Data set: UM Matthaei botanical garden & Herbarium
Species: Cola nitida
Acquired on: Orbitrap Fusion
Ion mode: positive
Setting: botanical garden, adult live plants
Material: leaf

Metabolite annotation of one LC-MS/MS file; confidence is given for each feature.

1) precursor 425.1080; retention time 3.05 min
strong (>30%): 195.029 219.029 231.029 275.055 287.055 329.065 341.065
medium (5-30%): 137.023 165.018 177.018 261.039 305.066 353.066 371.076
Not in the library, but it fragments like 1,5-anhydro-1-[2,4,6-trihydroxy-3-(4-hydroxybenzoyl)phenyl]-d-glucitol (O=C(c1ccc(O)cc1)c1c(O)cc(O)c(C2OC(CO)C(O)C(O)C2O)c1O) offset by +15.9949 = +O. (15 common, 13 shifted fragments) Likely C19H20O11, observed as [M+H]+. Probably an extra oxygen (hydroxylated or oxidized form); the site is not known. The link is tentative.
Fragment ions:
137.023 C7H5O3+
165.018 C8H5O4+
177.018 C9H5O4+
195.029 C9H7O5+
219.029 C11H7O5+
231.029 C12H7O5+
261.039 C13H9O6+
275.055 C14H11O6+
287.055 C15H11O6+
305.066 C15H13O7+
329.065 C17H13O7+ loss of C2H8O4
341.065 C18H13O7+ loss of CH8O4
353.066 C19H13O7+ loss of H8O4
371.076 C19H15O8+ loss of 3 H2O

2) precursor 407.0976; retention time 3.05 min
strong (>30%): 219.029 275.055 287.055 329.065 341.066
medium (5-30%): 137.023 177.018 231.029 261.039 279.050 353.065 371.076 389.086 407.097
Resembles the [M+H-H2O]+ spectrum of 1,5-anhydro-1-[2,4,6-trihydroxy-3-(4-hydroxybenzoyl)phenyl]-d-glucitol (O=C(c1ccc(O)cc1)c1c(O)cc(O)c(C2OC(CO)C(O)C(O)C2O)c1O, m/z 391.1024); the precursor differs by +O. 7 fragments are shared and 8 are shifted. Ion formula C19H19O10+. Most simply an extra oxygen (hydroxylated or oxidized form), position undetermined. The scaffold is a hypothesis.
Fragment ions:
137.023 C7H5O3+
177.018 C9H5O4+
219.029 C11H7O5+
231.029 C12H7O5+
261.039 C13H9O6+
275.055 C14H11O6+
287.055 C15H11O6+
329.065 C17H13O7+ loss of C2H6O3
341.066 C18H13O7+ loss of CH6O3
353.065 C19H13O7+ loss of 3 H2O
371.076 C19H15O8+ loss of 2 H2O
389.086 C19H17O9+ loss of H2O
407.097 C19H19O10+ precursor

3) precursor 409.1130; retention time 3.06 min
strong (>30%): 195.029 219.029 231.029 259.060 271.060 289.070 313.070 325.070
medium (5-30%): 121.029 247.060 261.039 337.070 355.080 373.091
[M+H]+ of 1,5-anhydro-1-[2,4,6-trihydroxy-3-(4-hydroxybenzoyl)phenyl]-d-glucitol (C19H20O10); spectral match. O=C(c1ccc(O)cc1)c1c(O)cc(O)c(C2OC(CO)C(O)C(O)C2O)c1O.
Fragment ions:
121.029 C7H5O2+ (*C(=O)c1ccc(O)cc1)
195.029 C9H7O5+
219.029 C11H7O5+
231.029 C12H7O5+
247.060 C13H11O5+ (*c1c(O)cc(O)c(C(=O)c2ccc(O)cc2)c1O)
259.060 C14H11O5+
261.039 C13H9O6+
271.060 C15H11O5+
289.070 C15H13O6+
313.070 C17H13O6+ loss of C2H8O4
325.070 C18H13O6+ loss of CH8O4
337.070 C19H13O6+ loss of H8O4

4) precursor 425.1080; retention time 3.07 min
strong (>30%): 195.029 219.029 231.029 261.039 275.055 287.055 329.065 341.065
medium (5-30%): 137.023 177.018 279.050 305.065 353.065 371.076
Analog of 1,5-anhydro-1-[2,4,6-trihydroxy-3-(4-hydroxybenzoyl)phenyl]-d-glucitol (O=C(c1ccc(O)cc1)c1c(O)cc(O)c(C2OC(CO)C(O)C(O)C2O)c1O); mass difference +15.9949, +O. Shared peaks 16, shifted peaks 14. Formula C19H20O11, [M+H]+. Most simply an extra oxygen (hydroxylated or oxidized form), position undetermined. The formula is firmer than the structure.
Fragment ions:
137.023 C7H5O3+
177.018 C9H5O4+
195.029 C9H7O5+
219.029 C11H7O5+
231.029 C12H7O5+
261.039 C13H9O6+
275.055 C14H11O6+
279.050 C13H11O7+
287.055 C15H11O6+
305.065 C15H13O7+
329.065 C17H13O7+ loss of C2H8O4
341.065 C18H13O7+ loss of CH8O4
353.065 C19H13O7+ loss of H8O4
371.076 C19H15O8+ loss of 3 H2O

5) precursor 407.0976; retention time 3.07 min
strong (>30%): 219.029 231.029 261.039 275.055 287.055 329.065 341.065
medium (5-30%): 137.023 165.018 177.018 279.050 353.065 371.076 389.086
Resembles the [M+H-H2O]+ spectrum of 1,5-anhydro-1-[2,4,6-trihydroxy-3-(4-hydroxybenzoyl)phenyl]-d-glucitol (O=C(c1ccc(O)cc1)c1c(O)cc(O)c(C2OC(CO)C(O)C(O)C2O)c1O, m/z 391.1024); the precursor differs by +O. 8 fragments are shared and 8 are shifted. That gives C19H19O10+. Suggests an extra oxygen (hydroxylated or oxidized form). The link is tentative.
Fragment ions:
137.023 C7H5O3+
165.018 C8H5O4+
177.018 C9H5O4+
219.029 C11H7O5+
231.029 C12H7O5+
261.039 C13H9O6+
275.055 C14H11O6+
287.055 C15H11O6+
329.065 C17H13O7+ loss of C2H6O3
341.065 C18H13O7+ loss of CH6O3
353.065 C19H13O7+ loss of 3 H2O
371.076 C19H15O8+ loss of 2 H2O
389.086 C19H17O9+ loss of H2O

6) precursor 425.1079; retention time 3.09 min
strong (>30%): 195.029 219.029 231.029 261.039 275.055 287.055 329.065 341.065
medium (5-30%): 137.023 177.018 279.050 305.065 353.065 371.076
Level 3: related to the [M+H]+ ion of 1,5-anhydro-1-[2,4,6-trihydroxy-3-(4-hydroxybenzoyl)phenyl]-d-glucitol, O=C(c1ccc(O)cc1)c1c(O)cc(O)c(C2OC(CO)C(O)C(O)C2O)c1O, with +O (+15.9949 Da). 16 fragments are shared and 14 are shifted. Likely C19H20O11, observed as [M+H]+. Probably an extra oxygen (hydroxylated or oxidized form); the site is not known. The scaffold is a hypothesis.
Fragment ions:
137.023 C7H5O3+
177.018 C9H5O4+
195.029 C9H7O5+
219.029 C11H7O5+
231.029 C12H7O5+
261.039 C13H9O6+
275.055 C14H11O6+
279.050 C13H11O7+
287.055 C15H11O6+
305.065 C15H13O7+
329.065 C17H13O7+ loss of C2H8O4
341.065 C18H13O7+ loss of CH8O4
353.065 C19H13O7+ loss of H8O4
371.076 C19H15O8+ loss of 3 H2O

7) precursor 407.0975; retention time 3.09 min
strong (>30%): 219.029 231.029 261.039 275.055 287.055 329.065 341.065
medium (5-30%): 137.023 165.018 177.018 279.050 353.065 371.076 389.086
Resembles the [M+H-H2O]+ spectrum of 1,5-anhydro-1-[2,4,6-trihydroxy-3-(4-hydroxybenzoyl)phenyl]-d-glucitol (O=C(c1ccc(O)cc1)c1c(O)cc(O)c(C2OC(CO)C(O)C(O)C2O)c1O, m/z 391.1024); the precursor differs by +O. (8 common, 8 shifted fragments) Ion formula C19H19O10+. Most simply an extra oxygen (hydroxylated or oxidized form), position undetermined. The link is tentative.
Fragment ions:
137.023 C7H5O3+
165.018 C8H5O4+
177.018 C9H5O4+
219.029 C11H7O5+
231.029 C12H7O5+
261.039 C13H9O6+
275.055 C14H11O6+
287.055 C15H11O6+
329.065 C17H13O7+ loss of C2H6O3
341.065 C18H13O7+ loss of CH6O3
353.065 C19H13O7+ loss of 3 H2O
371.076 C19H15O8+ loss of 2 H2O
389.086 C19H17O9+ loss of H2O

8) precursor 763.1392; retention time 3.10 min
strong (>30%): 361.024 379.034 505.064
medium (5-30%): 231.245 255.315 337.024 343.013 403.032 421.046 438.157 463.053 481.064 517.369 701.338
No annotation.

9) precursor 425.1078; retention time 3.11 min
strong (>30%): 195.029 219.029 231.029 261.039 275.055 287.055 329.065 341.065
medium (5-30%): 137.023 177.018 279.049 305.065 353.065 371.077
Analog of 1,5-anhydro-1-[2,4,6-trihydroxy-3-(4-hydroxybenzoyl)phenyl]-d-glucitol (O=C(c1ccc(O)cc1)c1c(O)cc(O)c(C2OC(CO)C(O)C(O)C2O)c1O); mass difference +15.9949, +O. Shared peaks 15, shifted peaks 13. That gives C19H20O11 ([M+H]+). Reads as an extra oxygen (hydroxylated or oxidized form). The link is tentative.
Fragment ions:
137.023 C7H5O3+
177.018 C9H5O4+
195.029 C9H7O5+
219.029 C11H7O5+
231.029 C12H7O5+
261.039 C13H9O6+
275.055 C14H11O6+
287.055 C15H11O6+
329.065 C17H13O7+ loss of C2H8O4
341.065 C18H13O7+ loss of CH8O4
353.065 C19H13O7+ loss of H8O4
371.077 C19H15O8+ loss of 3 H2O

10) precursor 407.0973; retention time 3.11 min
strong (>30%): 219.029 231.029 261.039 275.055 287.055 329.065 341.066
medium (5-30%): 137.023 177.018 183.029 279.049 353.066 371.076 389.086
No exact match. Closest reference: 1,5-anhydro-1-[2,4,6-trihydroxy-3-(4-hydroxybenzoyl)phenyl]-d-glucitol, O=C(c1ccc(O)cc1)c1c(O)cc(O)c(C2OC(CO)C(O)C(O)C2O)c1O ([M+H-H2O]+ 391.1024), shifted by +15.9949 (+O). (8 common, 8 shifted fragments) That gives C19H19O10+. Likely change: an extra oxygen (hydroxylated or oxidized form). The scaffold is a hypothesis.
Fragment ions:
137.023 C7H5O3+
177.018 C9H5O4+
219.029 C11H7O5+
231.029 C12H7O5+
261.039 C13H9O6+
275.055 C14H11O6+
287.055 C15H11O6+
329.065 C17H13O7+ loss of C2H6O3
341.066 C18H13O7+ loss of CH6O3
353.066 C19H13O7+ loss of 3 H2O
371.076 C19H15O8+ loss of 2 H2O
389.086 C19H17O9+ loss of H2O

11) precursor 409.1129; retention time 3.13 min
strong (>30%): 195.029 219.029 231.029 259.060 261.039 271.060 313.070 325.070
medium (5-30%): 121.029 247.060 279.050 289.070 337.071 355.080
Putatively 1,5-anhydro-1-[2,4,6-trihydroxy-3-(4-hydroxybenzoyl)phenyl]-d-glucitol (C19H20O10, [M+H]+): O=C(c1ccc(O)cc1)c1c(O)cc(O)c(C2OC(CO)C(O)C(O)C2O)c1O Isomers are not excluded.
Fragment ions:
121.029 C7H5O2+ (*C(=O)c1ccc(O)cc1)
195.029 C9H7O5+
219.029 C11H7O5+
231.029 C12H7O5+
247.060 C13H11O5+ (*c1c(O)cc(O)c(C(=O)c2ccc(O)cc2)c1O)
259.060 C14H11O5+
261.039 C13H9O6+
271.060 C15H11O5+
279.050 C13H11O7+
289.070 C15H13O6+
313.070 C17H13O6+ loss of C2H8O4
325.070 C18H13O6+ loss of CH8O4
337.071 C19H13O6+ loss of H8O4

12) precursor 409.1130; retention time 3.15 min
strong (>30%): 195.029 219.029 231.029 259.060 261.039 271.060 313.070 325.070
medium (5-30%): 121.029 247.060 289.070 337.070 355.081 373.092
[M+H]+, C19H20O10, O=C(c1ccc(O)cc1)c1c(O)cc(O)c(C2OC(CO)C(O)C(O)C2O)c1O, 1,5-anhydro-1-[2,4,6-trihydroxy-3-(4-hydroxybenzoyl)phenyl]-d-glucitol [level 2] No standard was run, so an isomer is possible.
Fragment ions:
121.029 C7H5O2+ (*C(=O)c1ccc(O)cc1)
195.029 C9H7O5+
219.029 C11H7O5+
231.029 C12H7O5+
247.060 C13H11O5+ (*c1c(O)cc(O)c(C(=O)c2ccc(O)cc2)c1O)
259.060 C14H11O5+
261.039 C13H9O6+
271.060 C15H11O5+
289.070 C15H13O6+
313.070 C17H13O6+ loss of C2H8O4
325.070 C18H13O6+ loss of CH8O4
337.070 C19H13O6+ loss of H8O4
355.081 C19H15O7+ loss of 3 H2O
373.092 C19H17O8+ loss of 2 H2O

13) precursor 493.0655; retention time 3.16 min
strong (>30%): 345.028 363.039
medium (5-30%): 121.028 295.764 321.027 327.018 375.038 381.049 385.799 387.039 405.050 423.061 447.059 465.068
No confident match or formula.

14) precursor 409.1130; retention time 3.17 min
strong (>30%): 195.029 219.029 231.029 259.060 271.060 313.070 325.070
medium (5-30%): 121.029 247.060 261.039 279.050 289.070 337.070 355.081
[M+H]+, C19H20O10, OC1C(O)C(CO)OC(c2c(O)cc(O)c(C(=O)c3ccc(O)cc3)c2O)C1O, 1,5-anhydro-1-[2,4,6-trihydroxy-3-(4-hydroxybenzoyl)phenyl]-d-glucitol [level 2].
Fragment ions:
121.029 C7H5O2+ (*C(=O)c1ccc(O)cc1)
195.029 C9H7O5+
219.029 C11H7O5+
231.029 C12H7O5+
247.060 C13H11O5+ (*c1c(O)cc(O)c(C(=O)c2ccc(O)cc2)c1O)
259.060 C14H11O5+
261.039 C13H9O6+
271.060 C15H11O5+
279.050 C13H11O7+
289.070 C15H13O6+
313.070 C17H13O6+ loss of C2H8O4
325.070 C18H13O6+ loss of CH8O4
337.070 C19H13O6+ loss of H8O4
355.081 C19H15O7+ loss of 3 H2O

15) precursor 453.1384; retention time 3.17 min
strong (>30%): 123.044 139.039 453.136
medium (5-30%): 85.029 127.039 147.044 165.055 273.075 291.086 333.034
Ion C21H25O11+, likely [M+H]+ of C21H24O11; structure open.
Fragment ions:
85.029 C4H5O2+
123.044 C7H7O2+
127.039 C6H7O3+
139.039 C7H7O3+
147.044 C9H7O2+
165.055 C9H9O3+
291.086 C15H15O6+
453.136 C21H25O11+ precursor
Possible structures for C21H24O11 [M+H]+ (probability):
Catechin 7-O-glucopyranoside, OCC1OC(Oc2cc(O)c3c(c2)OC(c2ccc(O)c(O)c2)C(O)C3)C(O)C(O)C1O 0.50
Catechin-5-O-glucoside, OCC1OC(Oc2cc(O)cc3c2CC(O)C(c2ccc(O)c(O)c2)O3)C(O)C(O)C1O 0.17
Catechin 4'-O-glucopyranoside, OCC1OC(Oc2ccc(C3Oc4cc(O)cc(O)c4CC3O)cc2O)C(O)C(O)C1O 0.07
Catechin 3'-glucoside, OCC1OC(Oc2cc(C3Oc4cc(O)cc(O)c4CC3O)ccc2O)C(O)C(O)C1O 0.05
something else 0.21

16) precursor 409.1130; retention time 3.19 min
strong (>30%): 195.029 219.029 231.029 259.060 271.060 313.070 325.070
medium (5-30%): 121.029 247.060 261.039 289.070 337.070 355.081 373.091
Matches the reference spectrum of 1,5-anhydro-1-[2,4,6-trihydroxy-3-(4-hydroxybenzoyl)phenyl]-d-glucitol. Formula C19H20O10, ion [M+H]+, structure O=C(c1ccc(O)cc1)c1c(O)cc(O)c(C2OC(CO)C(O)C(O)C2O)c1O.
Fragment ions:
121.029 C7H5O2+ (*C(=O)c1ccc(O)cc1)
195.029 C9H7O5+
219.029 C11H7O5+
231.029 C12H7O5+
247.060 C13H11O5+ (*c1c(O)cc(O)c(C(=O)c2ccc(O)cc2)c1O)
259.060 C14H11O5+
261.039 C13H9O6+
271.060 C15H11O5+
289.070 C15H13O6+
313.070 C17H13O6+ loss of C2H8O4
325.070 C18H13O6+ loss of CH8O4
337.070 C19H13O6+ loss of H8O4
355.081 C19H15O7+ loss of 3 H2O
373.091 C19H17O8+ loss of 2 H2O

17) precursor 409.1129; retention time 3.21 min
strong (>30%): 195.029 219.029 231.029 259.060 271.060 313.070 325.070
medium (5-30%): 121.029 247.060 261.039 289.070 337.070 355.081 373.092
[M+H]+ of 1,5-anhydro-1-[2,4,6-trihydroxy-3-(4-hydroxybenzoyl)phenyl]-d-glucitol (C19H20O10); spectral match. O=C(c1ccc(O)cc1)c1c(O)cc(O)c(C2OC(CO)C(O)C(O)C2O)c1O A positional isomer or stereoisomer could give the same spectrum.
Fragment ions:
121.029 C7H5O2+ (*C(=O)c1ccc(O)cc1)
195.029 C9H7O5+
219.029 C11H7O5+
231.029 C12H7O5+
247.060 C13H11O5+ (*c1c(O)cc(O)c(C(=O)c2ccc(O)cc2)c1O)
259.060 C14H11O5+
261.039 C13H9O6+
271.060 C15H11O5+
289.070 C15H13O6+
313.070 C17H13O6+ loss of C2H8O4
325.070 C18H13O6+ loss of CH8O4
355.081 C19H15O7+ loss of 3 H2O
373.092 C19H17O8+ loss of 2 H2O

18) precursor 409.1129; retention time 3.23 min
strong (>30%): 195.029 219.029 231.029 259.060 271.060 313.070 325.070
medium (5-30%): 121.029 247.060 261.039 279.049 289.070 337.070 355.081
C19H20O10, seen as [M+H]+. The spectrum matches 1,5-anhydro-1-[2,4,6-trihydroxy-3-(4-hydroxybenzoyl)phenyl]-d-glucitol, O=C(c1ccc(O)cc1)c1c(O)cc(O)c(C2OC(CO)C(O)C(O)C2O)c1O (MSI level 2).
Fragment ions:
121.029 C7H5O2+ (*C(=O)c1ccc(O)cc1)
195.029 C9H7O5+
219.029 C11H7O5+
231.029 C12H7O5+
247.060 C13H11O5+ (*c1c(O)cc(O)c(C(=O)c2ccc(O)cc2)c1O)
259.060 C14H11O5+
261.039 C13H9O6+
271.060 C15H11O5+
289.070 C15H13O6+
313.070 C17H13O6+ loss of C2H8O4
325.070 C18H13O6+ loss of CH8O4
337.070 C19H13O6+ loss of H8O4
355.081 C19H15O7+ loss of 3 H2O

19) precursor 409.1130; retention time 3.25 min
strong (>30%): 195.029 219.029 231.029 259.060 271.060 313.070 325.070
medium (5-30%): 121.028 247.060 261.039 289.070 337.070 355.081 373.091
Level 2: 1,5-anhydro-1-[2,4,6-trihydroxy-3-(4-hydroxybenzoyl)phenyl]-d-glucitol | C19H20O10 | [M+H]+ | O=C(c1ccc(O)cc1)c1c(O)cc(O)c(C2OC(CO)C(O)C(O)C2O)c1O.
Fragment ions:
121.028 C7H5O2+ (*C(=O)c1ccc(O)cc1)
195.029 C9H7O5+
219.029 C11H7O5+
231.029 C12H7O5+
247.060 C13H11O5+ (*c1c(O)cc(O)c(C(=O)c2ccc(O)cc2)c1O)
259.060 C14H11O5+
261.039 C13H9O6+
271.060 C15H11O5+
289.070 C15H13O6+
313.070 C17H13O6+ loss of C2H8O4
325.070 C18H13O6+ loss of CH8O4
355.081 C19H15O7+ loss of 3 H2O
373.091 C19H17O8+ loss of 2 H2O

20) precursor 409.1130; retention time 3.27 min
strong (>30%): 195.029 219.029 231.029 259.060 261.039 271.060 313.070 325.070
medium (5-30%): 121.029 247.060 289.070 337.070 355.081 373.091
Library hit: 1,5-anhydro-1-[2,4,6-trihydroxy-3-(4-hydroxybenzoyl)phenyl]-d-glucitol; C19H20O10; [M+H]+; O=C(c1ccc(O)cc1)c1c(O)cc(O)c(C2OC(CO)C(O)C(O)C2O)c1O.
Fragment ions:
121.029 C7H5O2+ (*C(=O)c1ccc(O)cc1)
195.029 C9H7O5+
219.029 C11H7O5+
231.029 C12H7O5+
247.060 C13H11O5+ (*c1c(O)cc(O)c(C(=O)c2ccc(O)cc2)c1O)
259.060 C14H11O5+
261.039 C13H9O6+
271.060 C15H11O5+
289.070 C15H13O6+
313.070 C17H13O6+ loss of C2H8O4
325.070 C18H13O6+ loss of CH8O4
355.081 C19H15O7+ loss of 3 H2O
373.091 C19H17O8+ loss of 2 H2O

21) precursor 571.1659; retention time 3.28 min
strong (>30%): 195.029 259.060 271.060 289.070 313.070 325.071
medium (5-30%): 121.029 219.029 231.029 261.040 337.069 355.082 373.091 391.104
Ion C25H31O15+, likely [M+H]+ of C25H30O15; structure open. Likely class: Organooxygen compounds.
Fragment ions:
121.029 C7H5O2+
195.029 C9H7O5+
219.029 C11H7O5+
231.029 C12H7O5+
259.060 C14H11O5+
261.040 C13H9O6+
271.060 C15H11O5+
289.070 C15H13O6+
313.070 C17H13O6+
Possible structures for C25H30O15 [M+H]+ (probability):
O=C(c1ccc(O)cc1)c1c(O)cc(OC2OC(CO)C(O)C(O)C2O)c(C2OC(CO)C(O)C(O)C2O)c1O 0.12
something else 0.88

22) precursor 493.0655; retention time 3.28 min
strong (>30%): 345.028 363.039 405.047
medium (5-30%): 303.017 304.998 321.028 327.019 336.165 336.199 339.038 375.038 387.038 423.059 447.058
Not annotated.

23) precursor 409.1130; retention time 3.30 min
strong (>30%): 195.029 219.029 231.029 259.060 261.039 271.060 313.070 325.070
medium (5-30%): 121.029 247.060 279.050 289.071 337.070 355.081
1,5-anhydro-1-[2,4,6-trihydroxy-3-(4-hydroxybenzoyl)phenyl]-d-glucitol, C19H20O10, [M+H]+, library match (level 2). SMILES O=C(c1ccc(O)cc1)c1c(O)cc(O)c(C2OC(CO)C(O)C(O)C2O)c1O A positional isomer or stereoisomer could give the same spectrum.
Fragment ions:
121.029 C7H5O2+ (*C(=O)c1ccc(O)cc1)
195.029 C9H7O5+
219.029 C11H7O5+
231.029 C12H7O5+
247.060 C13H11O5+ (*c1c(O)cc(O)c(C(=O)c2ccc(O)cc2)c1O)
259.060 C14H11O5+
261.039 C13H9O6+
271.060 C15H11O5+
279.050 C13H11O7+
289.071 C15H13O6+
313.070 C17H13O6+ loss of C2H8O4
325.070 C18H13O6+ loss of CH8O4
337.070 C19H13O6+ loss of H8O4
355.081 C19H15O7+ loss of 3 H2O

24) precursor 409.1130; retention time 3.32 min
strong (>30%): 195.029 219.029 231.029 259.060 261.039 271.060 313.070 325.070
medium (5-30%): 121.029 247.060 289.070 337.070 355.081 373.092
Neutral formula C19H20O10 ([M+H]+); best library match 1,5-anhydro-1-[2,4,6-trihydroxy-3-(4-hydroxybenzoyl)phenyl]-d-glucitol, SMILES O=C(c1ccc(O)cc1)c1c(O)cc(O)c(C2OC(CO)C(O)C(O)C2O)c1O.
Fragment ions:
121.029 C7H5O2+ (*C(=O)c1ccc(O)cc1)
195.029 C9H7O5+
219.029 C11H7O5+
231.029 C12H7O5+
247.060 C13H11O5+ (*c1c(O)cc(O)c(C(=O)c2ccc(O)cc2)c1O)
259.060 C14H11O5+
261.039 C13H9O6+
271.060 C15H11O5+
289.070 C15H13O6+
313.070 C17H13O6+ loss of C2H8O4
325.070 C18H13O6+ loss of CH8O4
337.070 C19H13O6+ loss of H8O4
355.081 C19H15O7+ loss of 3 H2O
373.092 C19H17O8+ loss of 2 H2O

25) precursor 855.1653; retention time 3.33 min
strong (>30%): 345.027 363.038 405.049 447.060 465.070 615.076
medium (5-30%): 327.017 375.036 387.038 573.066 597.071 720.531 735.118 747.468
Unassigned.

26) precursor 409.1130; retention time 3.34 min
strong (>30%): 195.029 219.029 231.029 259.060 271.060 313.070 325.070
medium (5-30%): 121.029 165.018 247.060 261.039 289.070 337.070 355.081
Putatively 1,5-anhydro-1-[2,4,6-trihydroxy-3-(4-hydroxybenzoyl)phenyl]-d-glucitol (C19H20O10, [M+H]+): O=C(c1ccc(O)cc1)c1c(O)cc(O)c(C2OC(CO)C(O)C(O)C2O)c1O Stereochemistry is not determined.
Fragment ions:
121.029 C7H5O2+ (*C(=O)c1ccc(O)cc1)
165.018 C8H5O4+
195.029 C9H7O5+
219.029 C11H7O5+
231.029 C12H7O5+
247.060 C13H11O5+ (*c1c(O)cc(O)c(C(=O)c2ccc(O)cc2)c1O)
259.060 C14H11O5+
261.039 C13H9O6+
271.060 C15H11O5+
289.070 C15H13O6+
313.070 C17H13O6+ loss of C2H8O4
325.070 C18H13O6+ loss of CH8O4
337.070 C19H13O6+ loss of H8O4
355.081 C19H15O7+ loss of 3 H2O

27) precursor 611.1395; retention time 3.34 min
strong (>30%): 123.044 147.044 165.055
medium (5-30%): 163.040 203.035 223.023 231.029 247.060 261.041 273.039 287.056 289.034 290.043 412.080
Ion C30H27O14+, likely [M+H]+ of C30H26O14; structure open.
Fragment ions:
123.044 C7H7O2+
147.044 C9H7O2+
163.040 C9H7O3+
165.055 C9H9O3+
203.035 C11H7O4+
223.023 C10H7O6+
231.029 C12H7O5+
247.060 C13H11O5+
273.039 C14H9O6+
287.056 C15H11O6+
289.034 C14H9O7+
290.043 C14H10O7+•
412.080 C21H16O9+•

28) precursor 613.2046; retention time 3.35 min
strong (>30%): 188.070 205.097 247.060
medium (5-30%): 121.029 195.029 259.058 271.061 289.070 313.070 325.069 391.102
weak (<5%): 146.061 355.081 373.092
Unassigned.

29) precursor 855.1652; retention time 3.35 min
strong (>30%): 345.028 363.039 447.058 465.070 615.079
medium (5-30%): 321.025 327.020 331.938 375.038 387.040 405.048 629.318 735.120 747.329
Unassigned.

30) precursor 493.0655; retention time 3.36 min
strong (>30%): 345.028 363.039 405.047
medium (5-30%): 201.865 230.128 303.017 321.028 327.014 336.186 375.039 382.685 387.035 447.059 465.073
No confident match or formula.
